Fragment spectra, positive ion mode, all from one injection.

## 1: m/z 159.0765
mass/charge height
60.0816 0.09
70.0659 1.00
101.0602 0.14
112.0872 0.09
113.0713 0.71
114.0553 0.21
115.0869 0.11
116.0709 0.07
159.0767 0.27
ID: Composition C6H11N2O3+; not identified further. RT 0.3 min.
Peaks:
- 60.0816 = C3H10N+
- 70.0659 = C4H8N+
- 101.0602 = C5H9O2+
- 113.0713 = C5H9N2O+
- 114.0553 = C5H8NO2+
- 115.0869 = C5H11N2O+
- 116.0709 = C5H10NO2+
- 159.0767 = precursor

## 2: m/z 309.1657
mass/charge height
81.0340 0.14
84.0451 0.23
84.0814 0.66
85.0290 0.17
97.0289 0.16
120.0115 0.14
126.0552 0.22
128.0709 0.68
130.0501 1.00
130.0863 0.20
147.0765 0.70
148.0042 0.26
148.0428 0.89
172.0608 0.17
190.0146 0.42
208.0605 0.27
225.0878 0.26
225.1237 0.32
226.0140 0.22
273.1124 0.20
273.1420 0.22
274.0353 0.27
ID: Likely formula C12H24N2O7 ([M+H]+, ion C12H25N2O7+). Likely class: Carboxylic acids and derivatives. RT 0.4 min.
Peaks:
- 81.0340 = C5H5O+
- 84.0451 = C4H6NO+
- 84.0814 = C5H10N+
- 85.0290 = C4H5O2+
- 97.0289 = C5H5O2+
- 126.0552 = C6H8NO2+
- 128.0709 = C6H10NO2+
- 130.0501 = C5H8NO3+
- 130.0863 = C6H12NO2+
- 147.0765 = C5H11N2O3+
- 225.0878 = C10H13N2O4+
- 225.1237 = C11H17N2O3+
Structure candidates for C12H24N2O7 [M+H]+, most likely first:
- fructosyl-lysine, NC(CCCCNCC(=O)C(O)C(O)C(O)CO)C(=O)O, p=0.31
- NCCCCC(NCC1(O)OC(CO)C(O)C1O)C(=O)O, p=0.05
- NCCCCC(NCC(=O)C(O)C(O)C(O)CO)C(=O)O, p=0.05
- not listed, p=0.59

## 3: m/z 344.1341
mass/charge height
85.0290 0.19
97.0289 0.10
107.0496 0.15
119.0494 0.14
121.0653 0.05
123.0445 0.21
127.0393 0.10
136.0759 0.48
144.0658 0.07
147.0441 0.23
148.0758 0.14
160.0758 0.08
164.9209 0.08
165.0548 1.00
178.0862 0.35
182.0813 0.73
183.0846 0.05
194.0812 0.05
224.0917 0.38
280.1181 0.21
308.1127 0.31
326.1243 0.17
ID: Likely formula C15H21NO8 ([M+H]+, ion C15H22NO8+). RT 0.4 min.
Peaks:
- 85.0290 = C4H5O2+
- 97.0289 = C5H5O2+
- 107.0496 = C7H7O+
- 119.0494 = C8H7O+
- 121.0653 = C8H9O+
- 123.0445 = C7H7O2+
- 127.0393 = C6H7O3+
- 136.0759 = C8H10NO+
- 144.0658 = C6H10NO3+
- 147.0441 = C9H7O2+
- 148.0758 = C9H10NO+
- 160.0758 = C10H10NO+
- 165.0548 = C9H9O3+
- 178.0862 = C10H12NO2+
- 182.0813 = C9H12NO3+
- 194.0812 = C10H12NO3+
- 224.0917 = C11H14NO4+
- 280.1181 = C14H18NO5+
- 308.1127 = C15H18NO6+
- 326.1243 = C15H20NO7+
Structure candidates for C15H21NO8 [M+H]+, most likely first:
- O=C(O)C(Cc1ccc(O)cc1)NC1OC(CO)C(O)C(O)C1O, p=0.10
- N-Fructosyl tyrosine, O=C(O)C(Cc1ccc(O)cc1)NCC1(O)OC(CO)C(O)C1O, p=0.08
- N-(1-deoxy-fructopyranos-1-yl)-tyrosine betaine, O=C(O)C(Cc1ccc(O)cc1)NCC1(O)OCC(O)C(O)C1O, p=0.08
- O=C(O)C(Cc1ccc(O)cc1)NC1(CO)OC(CO)C(O)C1O, p=0.05
- O=CC(NC(Cc1ccc(O)cc1)C(=O)O)C(O)C(O)C(O)CO (in silico), p=0.03
- not listed, p=0.66

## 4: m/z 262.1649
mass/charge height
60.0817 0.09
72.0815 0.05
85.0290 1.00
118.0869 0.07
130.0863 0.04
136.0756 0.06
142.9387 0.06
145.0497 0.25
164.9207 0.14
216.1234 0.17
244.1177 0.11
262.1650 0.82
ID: [M+H]+ of CAR 5:0;O, C12H23NO5 (rule-based lipid annotation). RT 0.4 min.
Peaks:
- 60.0817 = C3H10N+
- 72.0815 = C4H10N+
- 85.0290 = C4H5O2+
- 118.0869 = C5H12NO2+
- 130.0863 = C6H12NO2+
- 136.0756 = C8H10NO+
- 145.0497 = C6H9O4+
- 216.1234 = C10H18NO4+
- 262.1650 = precursor

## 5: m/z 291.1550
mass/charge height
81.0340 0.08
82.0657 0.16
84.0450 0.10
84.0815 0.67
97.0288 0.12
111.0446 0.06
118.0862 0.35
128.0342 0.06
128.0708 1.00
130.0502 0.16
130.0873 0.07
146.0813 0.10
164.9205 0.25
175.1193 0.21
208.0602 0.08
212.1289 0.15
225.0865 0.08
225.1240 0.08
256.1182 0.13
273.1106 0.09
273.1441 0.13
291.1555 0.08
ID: Tentative composition C12H23N2O6+. Likely class: Carboxylic acids and derivatives. RT 0.4 min.
Peaks:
- 81.0340 = C5H5O+
- 82.0657 = C5H8N+
- 84.0450 = C4H6NO+
- 84.0815 = C5H10N+
- 97.0288 = C5H5O2+
- 111.0446 = C6H7O2+
- 118.0862 = C5H12NO2+
- 128.0342 = C5H6NO3+
- 128.0708 = C6H10NO2+
- 130.0502 = C5H8NO3+
- 130.0873 = C6H12NO2+
- 146.0813 = C6H12NO3+
- 212.1289 = C11H18NO3+
- 225.1240 = C11H17N2O3+
- 256.1182 = C12H18NO5+
- 291.1555 = precursor

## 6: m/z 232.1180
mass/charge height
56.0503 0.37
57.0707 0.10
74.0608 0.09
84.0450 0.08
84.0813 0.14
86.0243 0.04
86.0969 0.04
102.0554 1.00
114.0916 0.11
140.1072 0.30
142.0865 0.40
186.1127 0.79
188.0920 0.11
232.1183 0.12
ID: Likely formula C10H17NO5 ([M+H]+, ion C10H18NO5+). RT 0.5 min.
Peaks:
- 56.0503 = C3H6N+
- 57.0707 = C4H9+
- 74.0608 = C3H8NO+
- 84.0450 = C4H6NO+
- 84.0813 = C5H10N+
- 86.0243 = C3H4NO2+
- 86.0969 = C5H12N+
- 102.0554 = C4H8NO2+
- 114.0916 = C6H12NO+
- 140.1072 = C8H14NO+
- 142.0865 = C7H12NO2+
- 186.1127 = C9H16NO3+
- 188.0920 = C8H14NO4+
- 232.1183 = precursor

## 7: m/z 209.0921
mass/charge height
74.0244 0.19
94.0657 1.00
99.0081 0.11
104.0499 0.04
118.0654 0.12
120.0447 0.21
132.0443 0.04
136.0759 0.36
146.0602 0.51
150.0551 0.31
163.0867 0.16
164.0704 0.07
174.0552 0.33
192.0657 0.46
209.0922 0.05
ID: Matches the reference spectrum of Kynurenine. Formula C10H12N2O3, ion [M+H]+, structure Nc1ccccc1C(=O)CC(N)C(=O)O. RT 0.5 min.
Peaks:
- 74.0244 = C2H4NO2+
- 94.0657 = C6H8N+ (piece *c1ccccc1N)
- 99.0081 = C4H3O3+
- 104.0499 = C7H6N+
- 118.0654 = C8H8N+
- 120.0447 = C7H6NO+ (piece *C(=O)c1ccccc1N)
- 132.0443 = C8H6NO+
- 136.0759 = C8H10NO+ (piece *CC(=O)c1ccccc1N)
- 146.0602 = C9H8NO+
- 150.0551 = C8H8NO2+
- 163.0867 = C9H11N2O+
- 164.0704 = C9H10NO2+
- 174.0552 = C10H8NO2+
- 192.0657 = C10H10NO3+
- 209.0922 = precursor

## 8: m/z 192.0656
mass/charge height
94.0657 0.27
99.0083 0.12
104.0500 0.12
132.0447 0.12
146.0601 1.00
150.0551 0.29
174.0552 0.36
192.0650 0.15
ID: Likely formula C10H9NO3 ([M+H]+, ion C10H10NO3+). RT 0.6 min.
Peaks:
- 94.0657 = C6H8N+
- 99.0083 = C4H3O3+
- 104.0500 = C7H6N+
- 132.0447 = C8H6NO+
- 146.0601 = C9H8NO+
- 150.0551 = C8H8NO2+
- 174.0552 = C10H8NO2+
- 192.0650 = precursor

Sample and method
Organism: Rattus norvegicus
Mass spectrometer: Q Exactive
Sample metadata: treatment: control diet; sleep: sleep deprivation; time: time point 4; method: C18 reverse phase, positive mode, Q Exactive; strain: Sprague Dawley; extract: methanol-water methanol-water (4:1); material: blood plasma; latitude and longitude as deposited: 42.06 N, 87.67 W
Project: ONR Primary - Stool and Plasma
